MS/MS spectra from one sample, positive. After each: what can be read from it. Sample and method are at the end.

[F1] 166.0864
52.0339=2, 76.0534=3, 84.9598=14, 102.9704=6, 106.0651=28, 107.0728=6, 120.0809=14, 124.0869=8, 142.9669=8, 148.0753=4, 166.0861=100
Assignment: Peaks explained: 148.0753 C9H10NO+, 120.0809 C8H10N+, 106.0651 C7H8N+. C9H12NO2+; most likely C9H11NO2 as [M+H]+. No structure assigned. It comes off at 3.5 min.
Chance of each structure for C9H11NO2 [M+H]+: 3-(4-Aminophenyl)propionic acid, Nc1ccc(CCC(=O)O)cc1: 42% | 3-(3-aminophenyl)propanoic acid, Nc1cccc(CCC(=O)O)c1: 3% | none of these: 55%

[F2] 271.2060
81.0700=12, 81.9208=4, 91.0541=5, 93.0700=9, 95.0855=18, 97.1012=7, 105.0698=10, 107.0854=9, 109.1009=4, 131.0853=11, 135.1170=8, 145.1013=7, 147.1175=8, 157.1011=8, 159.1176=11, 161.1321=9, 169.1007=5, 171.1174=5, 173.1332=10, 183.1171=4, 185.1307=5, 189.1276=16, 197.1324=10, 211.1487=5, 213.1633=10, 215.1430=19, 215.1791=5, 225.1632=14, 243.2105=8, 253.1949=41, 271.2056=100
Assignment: Main product ions: 253.1949 C19H25+, 215.1430 C15H19O+, 95.0855 C7H11+. Ion formula C19H27O+; adduct and structure open. It comes off at 3.4 min.

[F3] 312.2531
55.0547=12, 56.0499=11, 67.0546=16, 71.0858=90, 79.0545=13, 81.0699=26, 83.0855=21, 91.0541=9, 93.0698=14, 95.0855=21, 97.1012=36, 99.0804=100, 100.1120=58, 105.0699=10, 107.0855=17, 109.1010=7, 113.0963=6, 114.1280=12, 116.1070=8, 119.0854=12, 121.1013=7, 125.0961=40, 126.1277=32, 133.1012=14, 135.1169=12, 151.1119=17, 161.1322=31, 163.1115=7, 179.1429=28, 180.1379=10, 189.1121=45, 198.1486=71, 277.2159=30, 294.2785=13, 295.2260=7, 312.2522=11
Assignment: Peaks explained: 198.1486 C11H20NO2+, 161.1322 C12H17+, 125.0961 C8H13O+, 99.0804 C6H11O+, 97.1012 C7H13+, 71.0858 C5H11+. Ion formula C18H34NO3+; adduct and structure open. It comes off at 4.3 min.

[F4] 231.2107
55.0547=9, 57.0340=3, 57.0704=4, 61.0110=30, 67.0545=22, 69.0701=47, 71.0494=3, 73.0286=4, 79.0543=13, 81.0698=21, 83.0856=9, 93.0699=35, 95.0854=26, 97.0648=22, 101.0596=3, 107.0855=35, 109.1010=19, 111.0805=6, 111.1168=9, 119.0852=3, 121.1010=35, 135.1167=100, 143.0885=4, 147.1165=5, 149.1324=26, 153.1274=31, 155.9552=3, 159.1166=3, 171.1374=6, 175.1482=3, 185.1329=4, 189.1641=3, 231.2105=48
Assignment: Peaks explained: 135.1167 C10H15+, 93.0699 C7H9+, 69.0701 C5H9+. Ion formula C17H27+; adduct and structure open. It comes off at 4.2 min.

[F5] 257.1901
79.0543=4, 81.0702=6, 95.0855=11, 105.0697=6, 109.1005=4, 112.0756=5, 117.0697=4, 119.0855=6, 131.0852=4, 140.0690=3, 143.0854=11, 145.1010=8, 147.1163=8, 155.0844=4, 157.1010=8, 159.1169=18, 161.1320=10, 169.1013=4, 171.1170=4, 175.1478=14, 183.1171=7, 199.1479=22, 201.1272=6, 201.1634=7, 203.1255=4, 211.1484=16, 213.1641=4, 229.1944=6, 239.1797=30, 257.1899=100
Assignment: Main product ions: 239.1797 C18H23+, 199.1479 C15H19+. Ion formula C18H25O+; adduct and structure open. It comes off at 3.6 min.

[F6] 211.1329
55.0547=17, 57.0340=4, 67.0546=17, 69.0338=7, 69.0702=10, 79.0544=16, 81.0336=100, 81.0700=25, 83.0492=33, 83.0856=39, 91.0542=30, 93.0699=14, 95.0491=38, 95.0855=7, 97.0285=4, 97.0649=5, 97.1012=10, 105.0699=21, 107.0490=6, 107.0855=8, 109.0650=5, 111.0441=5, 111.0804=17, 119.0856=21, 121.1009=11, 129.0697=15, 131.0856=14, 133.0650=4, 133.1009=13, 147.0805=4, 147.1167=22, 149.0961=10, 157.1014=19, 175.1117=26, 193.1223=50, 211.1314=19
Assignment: Ion formula C12H19O3+; adduct and structure open. It comes off at 4.1 min.
Chance of each structure for C12H18O3 [M+H]+: 2-furan-octanoic acid, O=C(O)CCCCCCCc1ccco1: 35% | none of these: 65%

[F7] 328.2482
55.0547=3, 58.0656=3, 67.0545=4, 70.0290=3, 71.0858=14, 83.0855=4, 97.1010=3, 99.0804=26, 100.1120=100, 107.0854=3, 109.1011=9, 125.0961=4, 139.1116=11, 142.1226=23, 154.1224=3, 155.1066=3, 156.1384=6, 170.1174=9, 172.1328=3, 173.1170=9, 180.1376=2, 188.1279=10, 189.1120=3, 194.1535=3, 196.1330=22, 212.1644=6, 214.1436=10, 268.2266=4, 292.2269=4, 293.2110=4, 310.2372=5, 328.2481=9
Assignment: Assigned ions: 142.1226 C8H16NO+, 100.1120 C6H14N+, 99.0804 C6H11O+. Ion formula C18H34NO4+; adduct and structure open. It comes off at 4.1 min.

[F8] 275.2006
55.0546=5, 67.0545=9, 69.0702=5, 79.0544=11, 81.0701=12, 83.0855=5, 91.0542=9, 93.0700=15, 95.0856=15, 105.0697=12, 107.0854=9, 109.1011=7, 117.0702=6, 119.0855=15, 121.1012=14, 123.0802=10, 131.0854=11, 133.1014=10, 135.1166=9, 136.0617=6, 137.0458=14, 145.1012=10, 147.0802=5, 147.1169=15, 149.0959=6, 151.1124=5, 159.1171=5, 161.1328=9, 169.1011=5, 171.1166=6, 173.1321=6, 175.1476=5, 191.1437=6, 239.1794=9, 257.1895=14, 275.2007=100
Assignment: Ion formula C18H27O2+; adduct and structure open. It comes off at 4.1 min.

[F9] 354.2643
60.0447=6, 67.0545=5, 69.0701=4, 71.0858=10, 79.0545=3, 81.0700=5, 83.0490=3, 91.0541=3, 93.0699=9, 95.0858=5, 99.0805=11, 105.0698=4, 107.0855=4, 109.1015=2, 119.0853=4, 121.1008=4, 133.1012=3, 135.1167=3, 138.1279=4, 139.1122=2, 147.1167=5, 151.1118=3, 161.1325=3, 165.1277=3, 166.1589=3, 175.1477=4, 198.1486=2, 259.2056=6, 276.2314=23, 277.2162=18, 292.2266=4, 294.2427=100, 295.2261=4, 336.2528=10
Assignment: Fragment formulas: 294.2427 C18H32NO2+, 276.2314 C18H30NO+. Ion formula C20H36NO4+; adduct and structure open. It comes off at 4.2 min.

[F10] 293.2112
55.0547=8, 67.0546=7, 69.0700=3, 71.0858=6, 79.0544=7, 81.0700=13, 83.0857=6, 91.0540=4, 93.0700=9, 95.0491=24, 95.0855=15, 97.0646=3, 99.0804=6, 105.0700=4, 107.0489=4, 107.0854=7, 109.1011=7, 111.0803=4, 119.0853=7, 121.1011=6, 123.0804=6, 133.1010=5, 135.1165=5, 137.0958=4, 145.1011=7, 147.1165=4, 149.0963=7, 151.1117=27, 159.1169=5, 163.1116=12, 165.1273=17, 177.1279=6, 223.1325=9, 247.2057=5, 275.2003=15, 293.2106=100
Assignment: Fragment formulas: 275.2003 C18H27O2+, 165.1273 C11H17O+, 151.1117 C10H15O+, 95.0855 C7H11+, 95.0491 C6H7O+, 81.0700 C6H9+. Ion formula C18H29O3+; adduct and structure open. It comes off at 4.1 min.

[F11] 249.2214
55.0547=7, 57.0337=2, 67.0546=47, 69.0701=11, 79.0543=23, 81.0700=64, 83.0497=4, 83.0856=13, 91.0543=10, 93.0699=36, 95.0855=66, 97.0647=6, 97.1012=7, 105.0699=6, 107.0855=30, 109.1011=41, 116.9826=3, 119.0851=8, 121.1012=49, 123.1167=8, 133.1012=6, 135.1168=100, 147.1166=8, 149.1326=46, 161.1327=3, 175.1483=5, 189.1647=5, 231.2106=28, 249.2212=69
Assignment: Assigned ions: 135.1168 C10H15+, 95.0855 C7H11+, 81.0700 C6H9+. Ion formula C17H29O+; adduct and structure open. It comes off at 4.1 min.

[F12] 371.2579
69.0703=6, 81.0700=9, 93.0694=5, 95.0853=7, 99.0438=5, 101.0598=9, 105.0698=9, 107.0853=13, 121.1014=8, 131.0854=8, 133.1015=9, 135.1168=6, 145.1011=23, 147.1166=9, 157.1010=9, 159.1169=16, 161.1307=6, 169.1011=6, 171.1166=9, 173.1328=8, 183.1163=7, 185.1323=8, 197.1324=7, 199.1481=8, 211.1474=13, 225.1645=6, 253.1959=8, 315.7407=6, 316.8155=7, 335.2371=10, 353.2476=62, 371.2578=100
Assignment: Fragment formulas: 353.2476 C24H33O2+, 335.2371 C24H31O+, 211.1474 C16H19+, 159.1169 C12H15+, 145.1011 C11H13+, 107.0853 C8H11+. Ion formula C24H35O3+; adduct and structure open. It comes off at 4.3 min.

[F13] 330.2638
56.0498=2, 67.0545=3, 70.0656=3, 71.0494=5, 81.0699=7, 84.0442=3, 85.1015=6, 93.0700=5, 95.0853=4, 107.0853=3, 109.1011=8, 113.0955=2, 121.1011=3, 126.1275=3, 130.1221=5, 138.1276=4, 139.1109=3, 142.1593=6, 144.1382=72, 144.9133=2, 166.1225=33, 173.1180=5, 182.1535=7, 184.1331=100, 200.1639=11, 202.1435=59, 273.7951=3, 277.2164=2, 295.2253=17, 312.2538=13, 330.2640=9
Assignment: Fragment formulas: 202.1435 C10H20NO3+, 184.1331 C10H18NO2+, 144.1382 C8H18NO+. Ion formula C18H36NO4+; adduct and structure open. It comes off at 4.2 min.

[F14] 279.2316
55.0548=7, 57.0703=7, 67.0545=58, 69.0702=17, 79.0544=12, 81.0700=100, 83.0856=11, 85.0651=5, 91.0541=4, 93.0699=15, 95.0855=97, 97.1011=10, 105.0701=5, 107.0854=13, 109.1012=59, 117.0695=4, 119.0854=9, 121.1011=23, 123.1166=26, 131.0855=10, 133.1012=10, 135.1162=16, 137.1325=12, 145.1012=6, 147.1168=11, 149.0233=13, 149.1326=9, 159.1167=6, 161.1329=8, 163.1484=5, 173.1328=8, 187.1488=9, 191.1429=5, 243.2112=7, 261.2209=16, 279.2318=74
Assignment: Fragment formulas: 123.1166 C9H15+, 109.1012 C8H13+, 95.0855 C7H11+, 81.0700 C6H9+, 69.0702 C5H9+, 67.0545 C5H7+. Ion formula C18H31O2+; adduct and structure open. It comes off at 4.3 min.

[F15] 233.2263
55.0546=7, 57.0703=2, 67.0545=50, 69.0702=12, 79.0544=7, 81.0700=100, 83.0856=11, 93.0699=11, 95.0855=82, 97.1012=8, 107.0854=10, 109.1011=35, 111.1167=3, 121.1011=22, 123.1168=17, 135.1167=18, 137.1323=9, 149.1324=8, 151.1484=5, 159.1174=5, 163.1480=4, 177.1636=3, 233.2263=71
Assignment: Peaks explained: 95.0855 C7H11+, 81.0700 C6H9+, 67.0545 C5H7+. Ion formula C17H29+; adduct and structure open. It comes off at 4.2 min.

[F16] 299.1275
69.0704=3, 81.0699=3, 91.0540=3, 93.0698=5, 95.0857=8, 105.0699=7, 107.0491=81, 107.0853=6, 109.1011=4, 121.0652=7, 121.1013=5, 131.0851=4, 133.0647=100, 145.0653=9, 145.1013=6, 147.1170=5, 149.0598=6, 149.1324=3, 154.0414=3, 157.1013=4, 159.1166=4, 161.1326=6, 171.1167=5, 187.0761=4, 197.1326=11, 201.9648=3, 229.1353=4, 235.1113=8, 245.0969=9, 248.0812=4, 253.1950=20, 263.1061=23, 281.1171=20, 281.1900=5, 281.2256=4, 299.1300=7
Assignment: Main product ions: 281.1171 C18H17O3+, 263.1061 C18H15O2+, 133.0647 C9H9O+, 107.0491 C7H7O+. [M+H]+ of C18H18O4. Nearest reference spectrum Enterolactone, c1(O)cccc(CC2C(=O)OCC2Cc2cccc(O)c2)c1; the fit is partial, so an isomer is as likely. It comes off at 4.3 min.

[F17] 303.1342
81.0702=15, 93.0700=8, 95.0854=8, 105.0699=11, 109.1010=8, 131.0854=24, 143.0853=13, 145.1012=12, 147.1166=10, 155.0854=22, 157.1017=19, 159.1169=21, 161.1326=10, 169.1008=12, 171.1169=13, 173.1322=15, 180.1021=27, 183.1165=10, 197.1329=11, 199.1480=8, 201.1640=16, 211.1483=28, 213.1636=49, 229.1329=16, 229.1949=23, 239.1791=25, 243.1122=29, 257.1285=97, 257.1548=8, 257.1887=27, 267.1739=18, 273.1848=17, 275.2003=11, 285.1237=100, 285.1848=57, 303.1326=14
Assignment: Fragments: 285.1237 C16H17N2O3+, 257.1285 C15H17N2O2+, 243.1122 C14H15N2O2+. C16H19N2O4+; most likely C16H18N2O4 as [M+H]+. No structure assigned. It comes off at 3.6 min.

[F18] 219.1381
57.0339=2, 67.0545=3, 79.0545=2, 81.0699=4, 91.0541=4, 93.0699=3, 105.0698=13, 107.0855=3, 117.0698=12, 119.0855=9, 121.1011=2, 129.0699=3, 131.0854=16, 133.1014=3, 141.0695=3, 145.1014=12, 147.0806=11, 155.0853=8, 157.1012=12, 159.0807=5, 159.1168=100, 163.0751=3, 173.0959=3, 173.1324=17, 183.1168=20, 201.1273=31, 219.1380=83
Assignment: Assigned ions: 201.1273 C14H17O+, 183.1168 C14H15+, 173.1324 C13H17+, 159.1168 C12H15+. Ion formula C14H19O2+; adduct and structure open. It comes off at 4.1 min.

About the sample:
Source given for the study: environmental samples
Mass spectrometer: Q Exactive
Preparation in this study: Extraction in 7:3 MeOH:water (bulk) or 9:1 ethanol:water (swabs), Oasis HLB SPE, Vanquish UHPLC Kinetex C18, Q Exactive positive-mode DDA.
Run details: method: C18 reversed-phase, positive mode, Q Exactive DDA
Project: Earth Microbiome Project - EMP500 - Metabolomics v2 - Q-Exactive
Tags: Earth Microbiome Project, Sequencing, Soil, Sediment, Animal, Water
